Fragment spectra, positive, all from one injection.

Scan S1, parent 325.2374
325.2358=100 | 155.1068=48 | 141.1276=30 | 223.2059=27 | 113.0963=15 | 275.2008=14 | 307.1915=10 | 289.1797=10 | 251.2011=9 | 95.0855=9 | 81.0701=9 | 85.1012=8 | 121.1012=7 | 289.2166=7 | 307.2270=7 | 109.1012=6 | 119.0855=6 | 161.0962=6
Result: Ion formula C19H33O4+; adduct and structure open. Estimated probability 0.99. Retention time: 17.5 min.
Peak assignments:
  m/z 325.2358 C19H33O4+ (precursor)
  m/z 307.2270 C19H31O3+ (H2O lost)
  m/z 289.2166 C19H29O2+ (2 H2O lost)
  m/z 275.2008 C18H27O2+ (CH6O2 lost)
  m/z 251.2011 C16H27O2+ (C3H6O2 lost)
  m/z 223.2059 C15H27O+
  m/z 161.0962 C11H13O+
  m/z 155.1068 C9H15O2+
  m/z 141.1276 C9H17O+
  m/z 119.0855 C9H11+
  m/z 113.0963 C7H13O+
  m/z 109.1012 C8H13+
  m/z 95.0855 C7H11+
  m/z 85.1012 C6H13+
  m/z 81.0701 C6H9+

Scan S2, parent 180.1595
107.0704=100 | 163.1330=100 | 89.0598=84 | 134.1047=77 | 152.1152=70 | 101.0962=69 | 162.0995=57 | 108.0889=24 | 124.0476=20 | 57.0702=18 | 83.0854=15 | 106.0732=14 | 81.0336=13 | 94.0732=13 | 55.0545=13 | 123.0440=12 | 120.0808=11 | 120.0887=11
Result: Ion formula C8H22NO3+; adduct and structure open. Estimated probability 0.90. Retention time: 17.5 min.
Peak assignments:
  m/z 163.1330 C8H19O3+ (NH3 lost)
  m/z 107.0704 C4H11O3+ (C4H11N lost)
  m/z 101.0962 C6H13O+ (C2H9NO2 lost)
  m/z 89.0598 C4H9O2+ (C4H13NO lost)
  m/z 83.0854 C6H11+ (C2H11NO3 lost)
  m/z 57.0702 C4H9+
  m/z 55.0545 C4H7+

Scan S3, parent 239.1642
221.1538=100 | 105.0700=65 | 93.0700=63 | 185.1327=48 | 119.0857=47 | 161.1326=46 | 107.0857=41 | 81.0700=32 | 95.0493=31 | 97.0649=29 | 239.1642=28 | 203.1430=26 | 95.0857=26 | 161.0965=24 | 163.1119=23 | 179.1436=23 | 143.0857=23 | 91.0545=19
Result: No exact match. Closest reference: Walleminone, C=C1CC(O)C(O)C(C)C(=O)CC2C1CC2(C)C ([M+H]+ 253.1798), shifted by -14.0157 (-CH2). 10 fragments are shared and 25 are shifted. That gives C14H22O3 ([M+H]+). Reads as one CH2 fewer (demethylated form or lower homolog). The scaffold is a hypothesis. Retention time: 17.5 min.
Peak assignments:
  m/z 239.1642 C14H23O3+ (precursor)
  m/z 221.1538 C14H21O2+ (H2O lost)
  m/z 203.1430 C14H19O+ (2 H2O lost)
  m/z 179.1436 C12H19O+ (C2H4O2 lost)
  m/z 163.1119 C11H15O+ (C3H8O2 lost)
  m/z 161.1326 C12H17+ (C2H6O3 lost)
  m/z 161.0965 C11H13O+ (C3H10O2 lost)
  m/z 119.0857 C9H11+
  m/z 107.0857 C8H11+
  m/z 105.0700 C8H9+
  m/z 97.0649 C6H9O+
  m/z 95.0857 C7H11+
  m/z 95.0493 C6H7O+
  m/z 93.0700 C7H9+
  m/z 91.0545 C7H7+
  m/z 81.0700 C6H9+

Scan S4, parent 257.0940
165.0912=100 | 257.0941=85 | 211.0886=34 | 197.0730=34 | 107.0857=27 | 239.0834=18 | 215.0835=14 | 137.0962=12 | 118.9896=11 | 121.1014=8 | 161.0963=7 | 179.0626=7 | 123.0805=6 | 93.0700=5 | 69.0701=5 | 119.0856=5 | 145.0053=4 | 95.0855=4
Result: Ion formula C13H18ClO3+; adduct and structure open. Estimated probability 0.94. Retention time: 17.5 min.
Peak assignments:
  m/z 257.0941 C13H18ClO3+ (precursor)
  m/z 239.0834 C13H16ClO2+ (H2O lost)
  m/z 215.0835 C11H16ClO2+ (C2H2O lost)
  m/z 211.0886 C12H16ClO+ (CH2O2 lost)
  m/z 197.0730 C11H14ClO+ (C2H4O2 lost)
  m/z 179.0626 C11H12Cl+ (C2H6O3 lost)
  m/z 165.0912 C10H13O2+ (C3H5ClO lost)
  m/z 161.0963 C11H13O+ (C2H5ClO2 lost)
  m/z 145.0053 C6H6ClO2+
  m/z 137.0962 C9H13O+
  m/z 123.0805 C8H11O+
  m/z 119.0856 C9H11+
  m/z 118.9896 C4H4ClO2+
  m/z 107.0857 C8H11+
  m/z 95.0855 C7H11+
  m/z 93.0700 C7H9+
  m/z 69.0701 C5H9+

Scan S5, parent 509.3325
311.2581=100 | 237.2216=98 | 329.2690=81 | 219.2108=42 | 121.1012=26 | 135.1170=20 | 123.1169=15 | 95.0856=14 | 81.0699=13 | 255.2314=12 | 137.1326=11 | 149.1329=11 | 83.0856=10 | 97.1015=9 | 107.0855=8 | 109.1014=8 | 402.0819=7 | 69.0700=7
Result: Ion C25H49O10+, likely [M+H]+ of C25H48O10; structure open. Estimated probability 0.99. Retention time: 17.6 min.
Peak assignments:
  m/z 329.2690 C19H37O4+
  m/z 311.2581 C19H35O3+
  m/z 255.2314 C16H31O2+
  m/z 237.2216 C16H29O+
  m/z 219.2108 C16H27+
  m/z 149.1329 C11H17+
  m/z 137.1326 C10H17+
  m/z 135.1170 C10H15+
  m/z 123.1169 C9H15+
  m/z 109.1014 C8H13+
  m/z 107.0855 C8H11+
  m/z 97.1015 C7H13+
  m/z 95.0856 C7H11+
  m/z 83.0856 C6H11+
  m/z 81.0699 C6H9+
  m/z 69.0700 C5H9+

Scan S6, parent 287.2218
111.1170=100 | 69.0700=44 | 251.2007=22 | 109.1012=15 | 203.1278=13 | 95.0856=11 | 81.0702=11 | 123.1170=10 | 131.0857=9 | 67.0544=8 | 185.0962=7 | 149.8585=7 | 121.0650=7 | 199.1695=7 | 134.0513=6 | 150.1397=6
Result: [M+H]+ of C16H30O4: 2,2,4-Trimethyl-1,3-pentadienol diisobutyrate, CC(C)C(=O)OCC(C)(C)C(OC(=O)C(C)C)C(C)C. Class: Carboxylic acids and derivatives. Estimated probability 0.93. Retention time: 17.7 min.
Peak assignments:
  m/z 251.2007 C16H27O2+ (2 H2O lost)
  m/z 203.1278 C10H19O4+ (C6H12 lost)
  m/z 199.1695 C12H23O2+ (C4H8O2 lost)
  m/z 131.0857 C10H11+
  m/z 123.1170 C9H15+
  m/z 121.0650 C8H9O+
  m/z 111.1170 C8H15+
  m/z 109.1012 C8H13+
  m/z 95.0856 C7H11+
  m/z 81.0702 C6H9+
  m/z 69.0700 C5H9+
  m/z 67.0544 C5H7+
Chance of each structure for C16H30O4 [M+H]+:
  2,2,4-Trimethyl-1,3-pentadienol diisobutyrate, CC(C)C(=O)OCC(C)(C)C(OC(=O)C(C)C)C(C)C: 93%
  other: 7%

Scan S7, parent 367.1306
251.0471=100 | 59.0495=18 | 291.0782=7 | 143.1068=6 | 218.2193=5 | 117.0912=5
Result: Ion C18H24O6P+, likely [M+H]+ of C18H23O6P; structure open. Class: Organic phosphoric acids and derivatives. Estimated probability 0.95. Retention time: 17.7 min.
Peak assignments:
  m/z 291.0782 C15H16O4P+ (C3H8O2 lost)
  m/z 251.0471 C12H12O4P+
  m/z 143.1068 C8H15O2+
  m/z 117.0912 C6H13O2+
  m/z 59.0495 C3H7O+

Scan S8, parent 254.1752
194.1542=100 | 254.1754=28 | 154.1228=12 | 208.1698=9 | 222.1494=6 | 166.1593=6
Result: Ion formula C14H24NO3+; adduct and structure open. Estimated probability 1.00. Retention time: 17.7 min.
Peak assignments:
  m/z 254.1754 C14H24NO3+ (precursor)
  m/z 222.1494 C13H20NO2+ (CH4O lost)
  m/z 208.1698 C13H22NO+ (CH2O2 lost)
  m/z 194.1542 C12H20NO+ (C2H4O2 lost)
  m/z 166.1593 C11H20N+ (C3H4O3 lost)
  m/z 154.1228 C9H16NO+

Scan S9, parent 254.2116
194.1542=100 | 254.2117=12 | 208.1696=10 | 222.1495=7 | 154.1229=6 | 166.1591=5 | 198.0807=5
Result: Ion formula C15H28NO2+; adduct and structure open. Estimated probability 0.98. Retention time: 17.7 min.
Peak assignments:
  m/z 254.2117 C15H28NO2+ (precursor)
  m/z 208.1696 C13H22NO+ (C2H6O lost)
  m/z 194.1542 C12H20NO+ (C3H8O lost)
  m/z 166.1591 C11H20N+ (C4H8O2 lost)
  m/z 154.1229 C9H16NO+

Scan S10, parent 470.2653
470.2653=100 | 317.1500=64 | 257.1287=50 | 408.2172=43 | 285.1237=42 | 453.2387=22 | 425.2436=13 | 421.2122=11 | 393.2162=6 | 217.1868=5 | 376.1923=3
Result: Ion formula C26H36N3O5+; adduct and structure open. Estimated probability 0.92. Retention time: 17.8 min.
Peak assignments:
  m/z 470.2653 C26H36N3O5+ (precursor)
  m/z 453.2387 C26H33N2O5+ (NH3 lost)
  m/z 425.2436 C25H33N2O4+ (CH3NO lost)
  m/z 421.2122 C25H29N2O4+ (CH7NO lost)
  m/z 408.2172 C25H30NO4+ (CH6N2O lost)
  m/z 317.1500 C17H21N2O4+
  m/z 285.1237 C16H17N2O3+
  m/z 257.1287 C15H17N2O2+

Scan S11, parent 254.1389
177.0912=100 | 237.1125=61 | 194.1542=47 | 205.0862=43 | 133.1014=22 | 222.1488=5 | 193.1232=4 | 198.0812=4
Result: Ion formula C13H20NO4+; adduct and structure open. Class: Benzene and substituted derivatives. Estimated probability 0.97. Retention time: 17.8 min.
Peak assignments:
  m/z 237.1125 C13H17O4+ (NH3 lost)
  m/z 205.0862 C12H13O3+ (CH7NO lost)
  m/z 193.1232 C12H17O2+ (CH3NO2 lost)
  m/z 177.0912 C11H13O2+ (C2H7NO2 lost)
  m/z 133.1014 C10H13+

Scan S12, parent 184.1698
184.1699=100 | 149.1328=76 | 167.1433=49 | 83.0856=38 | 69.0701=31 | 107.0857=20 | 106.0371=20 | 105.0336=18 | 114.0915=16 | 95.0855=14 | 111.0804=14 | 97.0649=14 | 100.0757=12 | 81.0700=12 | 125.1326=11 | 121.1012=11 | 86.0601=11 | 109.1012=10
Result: Ion formula C11H22NO+; adduct and structure open. Estimated probability 0.99. Retention time: 17.8 min.
Peak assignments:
  m/z 184.1699 C11H22NO+ (precursor)
  m/z 167.1433 C11H19O+ (NH3 lost)
  m/z 149.1328 C11H17+ (H2O + NH3 lost)
  m/z 125.1326 C9H17+ (C2H5NO lost)
  m/z 114.0915 C6H12NO+ (C5H10 lost)
  m/z 111.0804 C7H11O+ (C4H11N lost)
  m/z 109.1012 C8H13+ (C3H9NO lost)
  m/z 107.0857 C8H11+ (C3H11NO lost)
  m/z 100.0757 C5H10NO+ (C6H12 lost)
  m/z 97.0649 C6H9O+ (C5H13N lost)
  m/z 95.0855 C7H11+ (C4H11NO lost)
  m/z 86.0601 C4H8NO+ (C7H14 lost)
  m/z 83.0856 C6H11+
  m/z 81.0700 C6H9+
  m/z 69.0701 C5H9+
Chance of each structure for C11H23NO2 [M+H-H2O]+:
  3-hydroxyundecanamide, CCCCCCCCC(O)CC(N)=O: 23%
  other: 77%

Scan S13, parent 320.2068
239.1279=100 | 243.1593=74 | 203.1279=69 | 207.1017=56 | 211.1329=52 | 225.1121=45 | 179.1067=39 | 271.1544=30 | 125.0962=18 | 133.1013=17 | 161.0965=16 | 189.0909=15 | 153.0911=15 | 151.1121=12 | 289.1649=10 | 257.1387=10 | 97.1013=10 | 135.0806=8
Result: Ion C15H30NO6+, likely [M+NH4]+ of C15H26O6; structure open. Estimated probability 0.99. Retention time: 17.9 min.
Peak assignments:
  m/z 289.1649 C14H25O6+ (CH5N lost)
  m/z 271.1544 C14H23O5+ (CH7NO lost)
  m/z 257.1387 C13H21O5+ (C2H9NO lost)
  m/z 243.1593 C13H23O4+ (C2H7NO2 lost)
  m/z 239.1279 C13H19O4+ (C2H11NO2 lost)
  m/z 225.1121 C12H17O4+ (C3H13NO2 lost)
  m/z 211.1329 C12H19O3+
  m/z 207.1017 C12H15O3+
  m/z 203.1279 C10H19O4+
  m/z 189.0909 C12H13O2+
  m/z 161.0965 C11H13O+
  m/z 153.0911 C9H13O2+
  m/z 151.1121 C10H15O+
  m/z 135.0806 C9H11O+
  m/z 133.1013 C10H13+
  m/z 125.0962 C8H13O+
  m/z 97.1013 C7H13+

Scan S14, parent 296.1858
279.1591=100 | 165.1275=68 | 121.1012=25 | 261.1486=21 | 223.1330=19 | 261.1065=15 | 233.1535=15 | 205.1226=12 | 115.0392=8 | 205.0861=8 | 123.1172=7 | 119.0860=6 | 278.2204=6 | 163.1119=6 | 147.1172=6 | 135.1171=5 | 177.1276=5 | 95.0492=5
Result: Ion formula C16H26NO4+; adduct and structure open. Estimated probability 1.00. Retention time: 18.0 min.
Peak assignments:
  m/z 279.1591 C16H23O4+ (NH3 lost)
  m/z 261.1486 C16H21O3+ (H2O + NH3 lost)
  m/z 233.1535 C15H21O2+ (CH5NO2 lost)
  m/z 223.1330 C13H19O3+ (C3H7NO lost)
  m/z 205.1226 C13H17O2+ (C3H9NO2 lost)
  m/z 177.1276 C12H17O+
  m/z 165.1275 C11H17O+
  m/z 163.1119 C11H15O+
  m/z 147.1172 C11H15+
  m/z 135.1171 C10H15+
  m/z 123.1172 C9H15+
  m/z 119.0860 C9H11+
  m/z 115.0392 C5H7O3+
  m/z 95.0492 C6H7O+

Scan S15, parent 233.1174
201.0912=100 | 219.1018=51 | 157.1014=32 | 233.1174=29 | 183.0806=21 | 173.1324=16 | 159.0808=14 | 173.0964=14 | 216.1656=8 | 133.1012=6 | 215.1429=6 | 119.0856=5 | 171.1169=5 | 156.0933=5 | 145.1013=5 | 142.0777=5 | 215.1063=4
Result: Ion formula C14H17O3+; adduct and structure open. Estimated probability 1.00. Retention time: 18.0 min.
Peak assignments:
  m/z 233.1174 C14H17O3+ (precursor)
  m/z 219.1018 C13H15O3+ (CH2 lost)
  m/z 215.1063 C14H15O2+ (H2O lost)
  m/z 201.0912 C13H13O2+ (CH4O lost)
  m/z 183.0806 C13H11O+ (CH6O2 lost)
  m/z 173.0964 C12H13O+ (C2H4O2 lost)
  m/z 171.1169 C13H15+ (CH2O3 lost)
  m/z 159.0808 C11H11O+ (C3H6O2 lost)
  m/z 157.1014 C12H13+ (C2H4O3 lost)
  m/z 145.1013 C11H13+ (C3H4O3 lost)
  m/z 133.1012 C10H13+
  m/z 119.0856 C9H11+

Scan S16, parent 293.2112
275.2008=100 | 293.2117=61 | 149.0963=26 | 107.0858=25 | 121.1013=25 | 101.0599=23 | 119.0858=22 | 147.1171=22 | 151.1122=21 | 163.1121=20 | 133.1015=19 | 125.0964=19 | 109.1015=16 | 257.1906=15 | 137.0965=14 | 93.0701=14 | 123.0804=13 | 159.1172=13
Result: Ion formula C18H29O3+; adduct and structure open. Class: Fatty Acyls. Estimated probability 1.00. Retention time: 18.1 min.
Peak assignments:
  m/z 293.2117 C18H29O3+ (precursor)
  m/z 275.2008 C18H27O2+ (H2O lost)
  m/z 257.1906 C18H25O+ (2 H2O lost)
  m/z 163.1121 C11H15O+
  m/z 159.1172 C12H15+
  m/z 151.1122 C10H15O+
  m/z 149.0963 C10H13O+
  m/z 147.1171 C11H15+
  m/z 137.0965 C9H13O+
  m/z 133.1015 C10H13+
  m/z 125.0964 C8H13O+
  m/z 123.0804 C8H11O+
  m/z 119.0858 C9H11+
  m/z 109.1015 C8H13+
  m/z 107.0858 C8H11+
  m/z 101.0599 C5H9O2+
  m/z 93.0701 C7H9+

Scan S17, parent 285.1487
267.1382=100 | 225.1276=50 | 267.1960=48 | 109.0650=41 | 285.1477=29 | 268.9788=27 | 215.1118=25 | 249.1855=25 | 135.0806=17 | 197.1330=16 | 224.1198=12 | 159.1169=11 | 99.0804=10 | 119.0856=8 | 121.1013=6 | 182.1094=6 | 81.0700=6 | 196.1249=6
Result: Ion formula C18H21O3+; adduct and structure open. Estimated probability 0.98. Retention time: 18.1 min.
Peak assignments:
  m/z 285.1477 C18H21O3+ (precursor)
  m/z 267.1382 C18H19O2+ (H2O lost)
  m/z 225.1276 C16H17O+ (C2H4O2 lost)
  m/z 224.1198 C16H16O+•
  m/z 197.1330 C15H17+ (C3H4O3 lost)
  m/z 159.1169 C12H15+
  m/z 135.0806 C9H11O+
  m/z 119.0856 C9H11+
  m/z 109.0650 C7H9O+
  m/z 99.0804 C6H11O+
  m/z 81.0700 C6H9+

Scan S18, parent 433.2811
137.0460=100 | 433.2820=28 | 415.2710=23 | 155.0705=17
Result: Ion formula probably C23H37N4O4+. Estimated probability 0.61. Retention time: 18.2 min.
Peak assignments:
  m/z 433.2820 C23H37N4O4+ (precursor)
  m/z 415.2710 C23H35N4O3+ (H2O lost)
  m/z 155.0705 C8H11O3+
  m/z 137.0460 C5H5N4O+

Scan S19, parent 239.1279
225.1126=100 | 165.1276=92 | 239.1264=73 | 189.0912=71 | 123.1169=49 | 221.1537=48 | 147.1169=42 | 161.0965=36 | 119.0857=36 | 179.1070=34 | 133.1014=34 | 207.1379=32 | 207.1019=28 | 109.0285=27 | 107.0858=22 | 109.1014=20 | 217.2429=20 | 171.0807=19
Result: No annotation. Retention time: 18.2 min.

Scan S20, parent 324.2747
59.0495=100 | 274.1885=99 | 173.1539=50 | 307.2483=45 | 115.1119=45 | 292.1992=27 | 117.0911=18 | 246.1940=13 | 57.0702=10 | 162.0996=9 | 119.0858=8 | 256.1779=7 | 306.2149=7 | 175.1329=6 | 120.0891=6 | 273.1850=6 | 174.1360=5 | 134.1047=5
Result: Ion C16H38NO5+, likely [M+NH4]+ of C16H34O5; structure open. Class: Organooxygen compounds. Estimated probability 0.98. Retention time: 18.2 min.
Peak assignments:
  m/z 307.2483 C16H35O5+ (NH3 lost)
  m/z 175.1329 C9H19O3+
  m/z 173.1539 C10H21O2+
  m/z 119.0858 C9H11+
  m/z 117.0911 C6H13O2+
  m/z 115.1119 C7H15O+
  m/z 59.0495 C3H7O+
  m/z 57.0702 C4H9+
Chance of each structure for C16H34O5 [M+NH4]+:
  3-[3-[3-(3-butoxypropoxy)propoxy]propoxy]propan-1-ol, CCCCOCCCOCCCOCCCOCCCO: 27%
  CCCCOCC(C)OCC(C)OCC(C)OCC(C)O: 21%
  2-[2-[2-(2-butoxypropoxy)propoxy]propoxy]propan-1-ol, CCCCOC(C)COC(C)COC(C)COC(C)CO: 3%
  other: 49%

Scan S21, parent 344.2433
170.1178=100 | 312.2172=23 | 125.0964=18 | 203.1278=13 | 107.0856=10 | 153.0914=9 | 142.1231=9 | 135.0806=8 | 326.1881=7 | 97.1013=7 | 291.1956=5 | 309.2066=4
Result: Ion formula C18H34NO5+; adduct and structure open. Estimated probability 0.99. Retention time: 18.2 min.
Peak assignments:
  m/z 312.2172 C17H30NO4+ (CH4O lost)
  m/z 309.2066 C18H29O4+ (H2O + NH3 lost)
  m/z 291.1956 C18H27O3+ (2 H2O + NH3 lost)
  m/z 203.1278 C10H19O4+
  m/z 170.1178 C9H16NO2+
  m/z 153.0914 C9H13O2+
  m/z 142.1231 C8H16NO+
  m/z 135.0806 C9H11O+
  m/z 125.0964 C8H13O+
  m/z 107.0856 C8H11+
  m/z 97.1013 C7H13+

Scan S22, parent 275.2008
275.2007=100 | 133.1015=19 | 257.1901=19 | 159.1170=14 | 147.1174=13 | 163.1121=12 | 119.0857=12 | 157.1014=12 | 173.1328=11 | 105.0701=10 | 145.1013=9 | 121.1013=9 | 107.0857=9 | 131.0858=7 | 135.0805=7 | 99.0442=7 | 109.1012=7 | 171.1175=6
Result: Ion formula C18H27O2+; adduct and structure open. Estimated probability 1.00. Retention time: 18.2 min.
Peak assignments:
  m/z 275.2007 C18H27O2+ (precursor)
  m/z 257.1901 C18H25O+ (H2O lost)
  m/z 173.1328 C13H17+
  m/z 171.1175 C13H15+
  m/z 163.1121 C11H15O+
  m/z 159.1170 C12H15+
  m/z 157.1014 C12H13+
  m/z 147.1174 C11H15+
  m/z 145.1013 C11H13+
  m/z 135.0805 C9H11O+
  m/z 133.1015 C10H13+
  m/z 131.0858 C10H11+
  m/z 119.0857 C9H11+
  m/z 109.1012 C8H13+
  m/z 107.0857 C8H11+
  m/z 105.0701 C8H9+
  m/z 99.0442 C5H7O2+

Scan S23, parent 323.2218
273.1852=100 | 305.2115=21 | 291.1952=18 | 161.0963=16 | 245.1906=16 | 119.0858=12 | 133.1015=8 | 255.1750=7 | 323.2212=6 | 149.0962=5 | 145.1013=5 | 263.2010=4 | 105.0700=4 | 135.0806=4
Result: Ion formula C19H31O4+; adduct and structure open. Estimated probability 1.00. Retention time: 18.3 min.
Peak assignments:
  m/z 323.2212 C19H31O4+ (precursor)
  m/z 305.2115 C19H29O3+ (H2O lost)
  m/z 291.1952 C18H27O3+ (CH4O lost)
  m/z 273.1852 C18H25O2+ (CH6O2 lost)
  m/z 263.2010 C17H27O2+ (C2H4O2 lost)
  m/z 255.1750 C18H23O+ (CH8O3 lost)
  m/z 245.1906 C17H25O+ (C2H6O3 lost)
  m/z 161.0963 C11H13O+
  m/z 149.0962 C10H13O+
  m/z 145.1013 C11H13+
  m/z 135.0806 C9H11O+
  m/z 133.1015 C10H13+
  m/z 119.0858 C9H11+
  m/z 105.0700 C8H9+

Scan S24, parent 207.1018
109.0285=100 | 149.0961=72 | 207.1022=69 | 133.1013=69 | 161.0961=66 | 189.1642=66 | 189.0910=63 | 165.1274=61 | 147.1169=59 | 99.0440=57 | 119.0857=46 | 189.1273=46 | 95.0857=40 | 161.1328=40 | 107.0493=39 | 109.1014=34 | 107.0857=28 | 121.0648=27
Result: Ion formula C12H15O3+; adduct and structure open. Estimated probability 0.99. Retention time: 18.3 min.
Peak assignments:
  m/z 207.1022 C12H15O3+ (precursor)
  m/z 189.0910 C12H13O2+ (H2O lost)
  m/z 161.0961 C11H13O+ (CH2O2 lost)
  m/z 149.0961 C10H13O+ (C2H2O2 lost)
  m/z 133.1013 C10H13+ (C2H2O3 lost)
  m/z 121.0648 C8H9O+ (C4H6O2 lost)
  m/z 119.0857 C9H11+ (C3H4O3 lost)
  m/z 109.1014 C8H13+ (C4H2O3 lost)
  m/z 109.0285 C6H5O2+ (C6H10O lost)
  m/z 107.0857 C8H11+
  m/z 107.0493 C7H7O+
  m/z 99.0440 C5H7O2+
  m/z 95.0857 C7H11+

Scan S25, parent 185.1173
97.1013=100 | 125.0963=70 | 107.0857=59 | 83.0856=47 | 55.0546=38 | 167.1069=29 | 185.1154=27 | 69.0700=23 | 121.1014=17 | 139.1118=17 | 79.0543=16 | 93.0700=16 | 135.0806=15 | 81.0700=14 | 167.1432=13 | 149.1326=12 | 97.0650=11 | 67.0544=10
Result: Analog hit: FA 13:1;O2 | [M+H-H2O]+ | delta -42.0470 | -C3H6. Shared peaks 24, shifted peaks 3. Ion formula C10H17O3+. Treat the relationship as a lead only. Retention time: 18.4 min.
Peak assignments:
  m/z 185.1154 C10H17O3+ (precursor)
  m/z 139.1118 C9H15O+ (CH2O2 lost)
  m/z 125.0963 C8H13O+ (C2H4O2 lost)
  m/z 107.0857 C8H11+ (C2H6O3 lost)
  m/z 97.1013 C7H13+ (C3H4O3 lost)
  m/z 97.0650 C6H9O+ (C4H8O2 lost)
  m/z 93.0700 C7H9+ (C3H8O3 lost)
  m/z 83.0856 C6H11+
  m/z 81.0700 C6H9+
  m/z 79.0543 C6H7+
  m/z 69.0700 C5H9+
  m/z 67.0544 C5H7+
  m/z 55.0546 C4H7+

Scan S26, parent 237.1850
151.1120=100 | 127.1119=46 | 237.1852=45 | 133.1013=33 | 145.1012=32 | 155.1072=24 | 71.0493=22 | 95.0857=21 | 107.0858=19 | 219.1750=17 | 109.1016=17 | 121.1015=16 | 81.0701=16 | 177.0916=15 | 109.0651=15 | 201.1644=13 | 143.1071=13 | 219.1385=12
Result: Ion formula C15H25O2+; adduct and structure open. Estimated probability 1.00. Retention time: 18.5 min.
Peak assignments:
  m/z 237.1852 C15H25O2+ (precursor)
  m/z 219.1750 C15H23O+ (H2O lost)
  m/z 201.1644 C15H21+ (2 H2O lost)
  m/z 155.1072 C9H15O2+ (C6H10 lost)
  m/z 151.1120 C10H15O+ (C5H10O lost)
  m/z 143.1071 C8H15O2+ (C7H10 lost)
  m/z 133.1013 C10H13+
  m/z 127.1119 C8H15O+
  m/z 109.1016 C8H13+
  m/z 109.0651 C7H9O+
  m/z 107.0858 C8H11+
  m/z 95.0857 C7H11+
  m/z 81.0701 C6H9+
  m/z 71.0493 C4H7O+

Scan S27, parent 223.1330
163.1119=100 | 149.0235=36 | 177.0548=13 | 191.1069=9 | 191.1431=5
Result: Ion formula C13H19O3+; adduct and structure open. Estimated probability 0.97. Retention time: 18.5 min.
Peak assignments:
  m/z 191.1069 C12H15O2+ (CH4O lost)
  m/z 163.1119 C11H15O+ (C2H4O2 lost)
Chance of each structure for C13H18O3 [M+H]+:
  CC(=O)OC1CCCC2=CC(=O)CCC21C: 20%
  COC(=O)C12CCCCC1=CC(=O)CC2C: 13%
  other: 67%

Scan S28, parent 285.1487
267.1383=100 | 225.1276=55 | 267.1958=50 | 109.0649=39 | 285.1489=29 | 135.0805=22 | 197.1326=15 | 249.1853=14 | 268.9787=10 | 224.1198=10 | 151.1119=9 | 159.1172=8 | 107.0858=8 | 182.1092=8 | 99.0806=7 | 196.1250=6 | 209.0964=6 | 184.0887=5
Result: Ion formula C18H21O3+; adduct and structure open. Estimated probability 0.98. Retention time: 18.5 min.
Peak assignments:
  m/z 285.1489 C18H21O3+ (precursor)
  m/z 267.1383 C18H19O2+ (H2O lost)
  m/z 225.1276 C16H17O+ (C2H4O2 lost)
  m/z 209.0964 C15H13O+ (C3H8O2 lost)
  m/z 197.1326 C15H17+ (C3H4O3 lost)
  m/z 159.1172 C12H15+
  m/z 151.1119 C10H15O+
  m/z 135.0805 C9H11O+
  m/z 109.0649 C7H9O+
  m/z 107.0858 C8H11+
  m/z 99.0806 C6H11O+

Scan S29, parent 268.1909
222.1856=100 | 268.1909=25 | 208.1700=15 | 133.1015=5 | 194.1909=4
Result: Ion formula C15H26NO3+; adduct and structure open. Estimated probability 0.99. Retention time: 18.6 min.
Peak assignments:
  m/z 268.1909 C15H26NO3+ (precursor)
  m/z 222.1856 C14H24NO+ (CH2O2 lost)
  m/z 208.1700 C13H22NO+ (C2H4O2 lost)
  m/z 194.1909 C13H24N+ (C2H2O3 lost)
  m/z 133.1015 C10H13+

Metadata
Listed for the study as a whole: Synechococcus, environmental samples
MS platform: Q Exactive HF
Preparation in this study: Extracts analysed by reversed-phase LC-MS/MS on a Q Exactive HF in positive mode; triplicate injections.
Run details: method: positive mode LC-MS/MS, Q Exactive HF; material: algae extract
Dataset: DOM Interlab-LCMS 2021 - Lab24
Tags: InterLab Study, DOM
